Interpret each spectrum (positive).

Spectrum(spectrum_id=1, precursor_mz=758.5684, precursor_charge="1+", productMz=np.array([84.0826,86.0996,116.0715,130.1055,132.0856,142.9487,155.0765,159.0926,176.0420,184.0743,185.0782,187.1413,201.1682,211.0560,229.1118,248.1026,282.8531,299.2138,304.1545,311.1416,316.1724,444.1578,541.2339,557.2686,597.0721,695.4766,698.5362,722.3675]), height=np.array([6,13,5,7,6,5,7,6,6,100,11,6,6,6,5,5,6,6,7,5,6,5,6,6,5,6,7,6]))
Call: Lipid: PC 34:2 (C42H80NO8P, [M+H]+). tR 7.1 min.
Peaks: 116.0715 = C5H10NO2+; 248.1026 = C10H19NO4P+; 316.1724 = C22H22NO+

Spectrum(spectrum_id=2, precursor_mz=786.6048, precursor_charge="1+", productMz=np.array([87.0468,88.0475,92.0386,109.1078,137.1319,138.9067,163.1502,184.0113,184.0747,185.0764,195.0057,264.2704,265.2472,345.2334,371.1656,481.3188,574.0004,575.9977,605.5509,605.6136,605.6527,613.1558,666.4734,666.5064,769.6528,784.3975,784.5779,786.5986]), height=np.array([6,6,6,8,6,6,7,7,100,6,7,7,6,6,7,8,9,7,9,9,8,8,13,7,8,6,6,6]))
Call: Fragments are those of a phosphatidylcholine. Mass fits PC 36:2, C44H84NO8P, as [M+H]+. Only the total of carbons and double bonds is known. tR 8.0 min.
Peaks: 137.1319 = C10H17+; 195.0057 = C5H8O6P+; 264.2704 = C18H34N+; 605.5509 = C39H73O4+; 666.5064 = C35H73NO8P+; 786.5986 = C44H85NO8P+ (precursor)

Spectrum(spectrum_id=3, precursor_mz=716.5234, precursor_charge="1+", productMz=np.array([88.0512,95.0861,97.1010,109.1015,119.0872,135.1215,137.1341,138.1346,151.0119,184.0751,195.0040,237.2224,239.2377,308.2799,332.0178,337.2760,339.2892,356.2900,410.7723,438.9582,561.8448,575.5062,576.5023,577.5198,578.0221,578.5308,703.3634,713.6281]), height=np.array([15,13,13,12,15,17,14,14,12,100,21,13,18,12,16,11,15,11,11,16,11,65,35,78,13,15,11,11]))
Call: Ion formula C39H75NO8P+; adduct and structure open. tR 8.0 min.
Peaks: 95.0861 = C7H11+; 97.1010 = C7H13+; 109.1015 = C8H13+; 184.0751 = C12H10NO+; 195.0040 = C5H8O6P+; 237.2224 = C16H29O+; 239.2377 = C16H31O+; 339.2892 = C21H39O3+; 575.5062 = C37H67O4+; 577.5198 = C37H69O4+

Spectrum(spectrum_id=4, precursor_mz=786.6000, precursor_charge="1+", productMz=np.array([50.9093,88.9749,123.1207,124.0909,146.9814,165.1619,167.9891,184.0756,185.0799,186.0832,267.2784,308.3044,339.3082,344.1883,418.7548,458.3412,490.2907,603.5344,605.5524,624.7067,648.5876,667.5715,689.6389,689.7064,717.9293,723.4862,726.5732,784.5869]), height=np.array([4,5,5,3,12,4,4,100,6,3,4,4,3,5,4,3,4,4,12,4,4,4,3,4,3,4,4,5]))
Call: Ion formula C44H85NO8P+; adduct and structure open. tR 8.5 min.
Peaks: 184.0756 = C12H10NO+; 344.1883 = C20H26NO4+; 490.2907 = C24H45NO7P+; 603.5344 = C39H71O4+; 605.5524 = C39H73O4+

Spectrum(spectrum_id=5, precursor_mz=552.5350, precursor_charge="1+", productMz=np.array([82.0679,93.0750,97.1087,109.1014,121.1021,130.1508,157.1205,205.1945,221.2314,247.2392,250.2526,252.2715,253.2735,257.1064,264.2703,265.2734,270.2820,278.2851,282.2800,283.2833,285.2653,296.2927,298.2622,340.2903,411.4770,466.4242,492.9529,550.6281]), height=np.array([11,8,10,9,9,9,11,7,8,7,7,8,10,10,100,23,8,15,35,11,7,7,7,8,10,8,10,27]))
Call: ceramide; Cer 18:1;O2/17:0; C35H69NO3; [M+H]+. tR 9.4 min.
Peaks: 109.1014 = C8H13+; 121.1021 = C9H13+; 205.1945 = C15H25+; 250.2526 = C17H32N+; 264.2703 = C18H34N+; 278.2851 = C19H36N+; 282.2800 = C18H36NO+; 296.2927 = C19H38NO+; 466.4242 = C29H56NO3+ (loss of C6H14)

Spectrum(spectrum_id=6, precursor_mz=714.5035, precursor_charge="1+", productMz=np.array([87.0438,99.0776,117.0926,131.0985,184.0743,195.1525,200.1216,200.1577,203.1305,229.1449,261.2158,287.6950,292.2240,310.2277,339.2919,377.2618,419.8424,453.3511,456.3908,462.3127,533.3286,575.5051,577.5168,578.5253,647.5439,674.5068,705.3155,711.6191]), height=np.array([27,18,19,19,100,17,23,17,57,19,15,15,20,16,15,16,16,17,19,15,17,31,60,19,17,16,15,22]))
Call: Formula only (level 4): ion C39H73NO8P+; adduct uncertain. tR 10.1 min.
Peaks: 87.0438 = C4H7O2+; 229.1449 = C12H21O4+; 453.3511 = C27H50O3P+; 575.5051 = C37H67O4+; 577.5168 = C37H69O4+

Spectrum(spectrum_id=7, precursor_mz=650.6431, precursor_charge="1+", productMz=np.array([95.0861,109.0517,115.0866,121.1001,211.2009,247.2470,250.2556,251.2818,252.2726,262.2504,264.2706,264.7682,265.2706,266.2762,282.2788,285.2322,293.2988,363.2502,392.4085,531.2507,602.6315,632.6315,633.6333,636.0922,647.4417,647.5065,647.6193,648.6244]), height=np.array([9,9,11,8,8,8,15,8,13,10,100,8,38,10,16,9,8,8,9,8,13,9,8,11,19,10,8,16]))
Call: [M+H]+ of Cer 18:1;O2/24:0, C42H83NO3 (rule-based lipid annotation). tR 10.2 min.
Peaks: 95.0861 = C7H11+; 121.1001 = C9H13+; 264.2706 = C18H34N+; 282.2788 = C18H36NO+; 632.6315 = C42H82NO2+ (loss of H2O)

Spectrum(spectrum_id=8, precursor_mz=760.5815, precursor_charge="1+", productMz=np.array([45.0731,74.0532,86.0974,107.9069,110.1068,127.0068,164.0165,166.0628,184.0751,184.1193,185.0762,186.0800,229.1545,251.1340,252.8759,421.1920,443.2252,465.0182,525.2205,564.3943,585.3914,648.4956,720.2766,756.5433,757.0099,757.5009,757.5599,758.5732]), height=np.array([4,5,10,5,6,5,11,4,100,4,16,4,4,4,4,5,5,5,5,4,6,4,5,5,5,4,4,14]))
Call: PC 34:1, C42H82NO8P, [M+H]+; phosphatidylcholine by its class-specific fragments. Only the total of carbons and double bonds is known. tR 11.6 min.
Peaks: 86.0974 = C5H12N+; 166.0628 = C5H13NO3P+; 184.0751 = C12H10NO+; 648.4956 = C35H71NO7P+

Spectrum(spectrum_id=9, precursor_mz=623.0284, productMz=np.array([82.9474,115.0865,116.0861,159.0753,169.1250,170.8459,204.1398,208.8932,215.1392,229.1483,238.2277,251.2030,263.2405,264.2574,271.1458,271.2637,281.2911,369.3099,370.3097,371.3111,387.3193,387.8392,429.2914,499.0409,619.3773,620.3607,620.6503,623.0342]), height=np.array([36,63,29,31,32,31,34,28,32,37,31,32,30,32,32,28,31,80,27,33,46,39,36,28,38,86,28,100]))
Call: Not annotated. tR 11.9 min.

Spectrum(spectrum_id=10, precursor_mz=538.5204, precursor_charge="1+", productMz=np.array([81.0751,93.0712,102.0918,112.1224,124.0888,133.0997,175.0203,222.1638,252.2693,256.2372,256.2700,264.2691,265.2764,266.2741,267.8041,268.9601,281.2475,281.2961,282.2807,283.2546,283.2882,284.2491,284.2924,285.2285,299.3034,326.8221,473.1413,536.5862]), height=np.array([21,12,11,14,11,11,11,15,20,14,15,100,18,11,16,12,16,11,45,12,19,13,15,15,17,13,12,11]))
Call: ceramide; Cer 18:1;O2/16:0; C34H67NO3; [M+H]+. tR 12.6 min.
Peaks: 93.0712 = C7H9+; 102.0918 = C5H12NO+; 252.2693 = C17H34N+; 264.2691 = C18H34N+; 281.2475 = C18H33O2+; 282.2807 = C18H36NO+

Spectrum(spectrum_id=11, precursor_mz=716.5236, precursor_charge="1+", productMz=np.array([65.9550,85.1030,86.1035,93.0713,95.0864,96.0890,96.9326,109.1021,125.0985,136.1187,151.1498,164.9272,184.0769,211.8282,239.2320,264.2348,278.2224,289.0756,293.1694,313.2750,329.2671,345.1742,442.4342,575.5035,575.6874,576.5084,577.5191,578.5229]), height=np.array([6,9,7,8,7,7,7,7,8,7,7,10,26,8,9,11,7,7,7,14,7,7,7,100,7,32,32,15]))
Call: Ion formula C39H75NO8P+; adduct and structure open. tR 13.2 min.
Peaks: 93.0713 = C7H9+; 95.0864 = C7H11+; 109.1021 = C8H13+; 184.0769 = C12H10NO+; 313.2750 = C19H37O3+; 329.2671 = C19H37O4+; 575.5035 = C37H67O4+; 577.5191 = C37H69O4+

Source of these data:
Instrument: maXis
Preparation in this study: Isolates cultured in artificial sputum medium in multiwell plates, extracted and analysed by LC-MS/MS on a maXis qTOF.
Sample: run type: pooled QC
Study: CF Strains ASM Media
